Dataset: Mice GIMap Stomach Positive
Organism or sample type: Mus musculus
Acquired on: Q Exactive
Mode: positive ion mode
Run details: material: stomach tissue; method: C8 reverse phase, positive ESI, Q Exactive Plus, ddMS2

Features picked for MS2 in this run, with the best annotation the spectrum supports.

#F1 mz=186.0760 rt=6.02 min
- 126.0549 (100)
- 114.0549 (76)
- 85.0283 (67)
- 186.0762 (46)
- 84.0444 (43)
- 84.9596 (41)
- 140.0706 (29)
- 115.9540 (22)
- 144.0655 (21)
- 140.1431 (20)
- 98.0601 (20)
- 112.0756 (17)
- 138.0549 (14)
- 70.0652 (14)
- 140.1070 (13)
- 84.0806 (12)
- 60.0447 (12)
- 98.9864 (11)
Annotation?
The ion is C8H12NO4+. Estimated probability 1.00.
Peaks:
  186.0762 precursor
  144.0655 C6H10NO3+ loss of C2H2O
  140.0706 C7H10NO2+ loss of CH2O2
  138.0549 C7H8NO2+ loss of CH4O2
  126.0549 C6H8NO2+ loss of C2H4O2
  114.0549 C5H8NO2+ loss of C3H4O2
  112.0756 C6H10NO+ loss of C2H2O3
  98.0601 C5H8NO+ loss of C3H4O3
  85.0283 C4H5O2+
  84.0806 C5H10N+
  84.0444 C4H6NO+
  70.0652 C4H8N+
  60.0447 C2H6NO+

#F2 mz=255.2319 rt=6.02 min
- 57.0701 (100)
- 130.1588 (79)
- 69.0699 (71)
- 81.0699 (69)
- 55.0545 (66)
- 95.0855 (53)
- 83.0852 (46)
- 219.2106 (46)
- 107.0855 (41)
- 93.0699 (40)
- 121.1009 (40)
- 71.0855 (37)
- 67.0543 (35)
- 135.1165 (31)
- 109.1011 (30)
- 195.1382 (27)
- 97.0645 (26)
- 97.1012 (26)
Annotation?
The ion is C16H31O2+. Class: Fatty Acyls. Estimated probability 1.00.
Peaks:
  219.2106 C16H27+ loss of 2 H2O
  135.1165 C10H15+
  121.1009 C9H13+
  109.1011 C8H13+
  107.0855 C8H11+
  97.1012 C7H13+
  97.0645 C6H9O+
  95.0855 C7H11+
  93.0699 C7H9+
  83.0852 C6H11+
  81.0699 C6H9+
  71.0855 C5H11+
  69.0699 C5H9+
  67.0543 C5H7+
  57.0701 C4H9+
  55.0545 C4H7+

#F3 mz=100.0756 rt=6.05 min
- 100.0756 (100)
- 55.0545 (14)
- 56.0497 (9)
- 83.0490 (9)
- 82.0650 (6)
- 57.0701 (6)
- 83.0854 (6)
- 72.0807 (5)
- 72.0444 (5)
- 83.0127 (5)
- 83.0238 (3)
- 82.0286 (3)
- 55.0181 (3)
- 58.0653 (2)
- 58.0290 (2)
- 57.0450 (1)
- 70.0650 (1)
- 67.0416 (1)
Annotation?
The ion is C5H10NO+. Estimated probability 1.00.
Peaks:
  100.0756 precursor
  83.0490 C5H7O+ loss of NH3
  82.0650 C5H8N+ loss of H2O
  72.0807 C4H10N+ loss of CO
  72.0444 C3H6NO+ loss of C2H4
  70.0650 C4H8N+ loss of CH2O
  58.0653 C3H8N+ loss of C2H2O
  58.0290 C2H4NO+ loss of C3H6
  57.0701 C4H9+ loss of HNCO
  56.0497 C3H6N+ loss of C2H4O
  55.0545 C4H7+ loss of CH3NO
  55.0181 C3H3O+ loss of C2H7N

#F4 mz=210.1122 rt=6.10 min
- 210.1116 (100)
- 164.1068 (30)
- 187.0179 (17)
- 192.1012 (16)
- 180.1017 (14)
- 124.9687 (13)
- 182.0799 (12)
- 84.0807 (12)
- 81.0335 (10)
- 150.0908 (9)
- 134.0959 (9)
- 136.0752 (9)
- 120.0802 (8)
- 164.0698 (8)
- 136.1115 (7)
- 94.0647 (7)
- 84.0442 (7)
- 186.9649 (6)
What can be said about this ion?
The ion is C11H16NO3+. Estimated probability 0.98.
Peaks:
  210.1116 precursor
  192.1012 C11H14NO2+ loss of H2O
  180.1017 C10H14NO2+ loss of CH2O
  164.1068 C10H14NO+ loss of CH2O2
  164.0698 C9H10NO2+ loss of C2H6O
  150.0908 C9H12NO+ loss of C2H4O2
  136.1115 C9H14N+ loss of C2H2O3
  136.0752 C8H10NO+ loss of C3H6O2
  134.0959 C9H12N+ loss of C2H4O3
  120.0802 C8H10N+ loss of C3H6O3
  94.0647 C6H8N+
  84.0807 C5H10N+
  84.0442 C4H6NO+
  81.0335 C5H5O+

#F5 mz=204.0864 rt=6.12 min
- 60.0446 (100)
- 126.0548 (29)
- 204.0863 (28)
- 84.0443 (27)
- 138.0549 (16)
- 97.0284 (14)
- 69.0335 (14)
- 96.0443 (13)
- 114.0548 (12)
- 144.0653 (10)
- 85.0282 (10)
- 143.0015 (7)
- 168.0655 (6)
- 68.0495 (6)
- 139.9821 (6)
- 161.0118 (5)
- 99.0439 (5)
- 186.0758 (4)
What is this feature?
The ion is C8H14NO5+. Class: Organooxygen compounds. Estimated probability 1.00.
Peaks:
  204.0863 precursor
  186.0758 C8H12NO4+ loss of H2O
  168.0655 C8H10NO3+ loss of 2 H2O
  144.0653 C6H10NO3+ loss of C2H4O2
  138.0549 C7H8NO2+ loss of CH6O3
  126.0548 C6H8NO2+ loss of C2H6O3
  114.0548 C5H8NO2+ loss of C3H6O3
  99.0439 C5H7O2+
  97.0284 C5H5O2+
  96.0443 C5H6NO+
  85.0282 C4H5O2+
  84.0443 C4H6NO+
  69.0335 C4H5O+
  68.0495 C4H6N+
  60.0446 C2H6NO+

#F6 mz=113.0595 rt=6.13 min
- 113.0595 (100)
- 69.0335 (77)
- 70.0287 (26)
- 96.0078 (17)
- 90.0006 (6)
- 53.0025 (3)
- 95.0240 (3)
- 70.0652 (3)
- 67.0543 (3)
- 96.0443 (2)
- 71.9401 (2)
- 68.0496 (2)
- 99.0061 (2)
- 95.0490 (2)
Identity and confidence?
The ion is C6H9O2+. Class: Carboxylic acids and derivatives. Estimated probability 0.99.
Ranked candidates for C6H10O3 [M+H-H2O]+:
  49% (Hydroxyethyl)methacrylate, C=C(C)C(=O)OCCO
  51% none of these
Peaks:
  113.0595 precursor
  69.0335 C4H5O+ loss of C2H4O
  53.0025 C3HO+ loss of C3H8O

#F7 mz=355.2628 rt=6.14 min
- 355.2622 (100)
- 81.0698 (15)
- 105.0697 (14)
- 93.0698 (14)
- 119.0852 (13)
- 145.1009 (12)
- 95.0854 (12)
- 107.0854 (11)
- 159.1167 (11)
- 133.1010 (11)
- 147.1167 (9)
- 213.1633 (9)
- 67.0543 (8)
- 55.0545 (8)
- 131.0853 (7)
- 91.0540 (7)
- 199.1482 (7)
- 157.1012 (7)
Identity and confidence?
The ion is C24H35O2+. Class: Steroids and steroid derivatives. Estimated probability 1.00.
Peaks:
  355.2622 precursor
  213.1633 C16H21+
  199.1482 C15H19+
  159.1167 C12H15+
  157.1012 C12H13+
  147.1167 C11H15+
  145.1009 C11H13+
  133.1010 C10H13+
  131.0853 C10H11+
  119.0852 C9H11+
  107.0854 C8H11+
  105.0697 C8H9+
  95.0854 C7H11+
  93.0698 C7H9+
  91.0540 C7H7+
  81.0698 C6H9+
  67.0543 C5H7+
  55.0545 C4H7+

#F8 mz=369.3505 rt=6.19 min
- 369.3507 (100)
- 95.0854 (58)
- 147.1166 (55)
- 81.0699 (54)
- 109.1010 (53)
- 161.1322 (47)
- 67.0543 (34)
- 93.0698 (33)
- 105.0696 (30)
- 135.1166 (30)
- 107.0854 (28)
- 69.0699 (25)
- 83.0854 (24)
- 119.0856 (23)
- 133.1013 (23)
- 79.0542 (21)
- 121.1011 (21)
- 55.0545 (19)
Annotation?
The ion is C27H45+. Estimated probability 1.00.
Peaks:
  369.3507 precursor
  161.1322 C12H17+
  147.1166 C11H15+
  135.1166 C10H15+
  133.1013 C10H13+
  121.1011 C9H13+
  119.0856 C9H11+
  109.1010 C8H13+
  107.0854 C8H11+
  105.0696 C8H9+
  95.0854 C7H11+
  93.0698 C7H9+
  83.0854 C6H11+
  81.0699 C6H9+
  79.0542 C6H7+
  69.0699 C5H9+
  67.0543 C5H7+
  55.0545 C4H7+
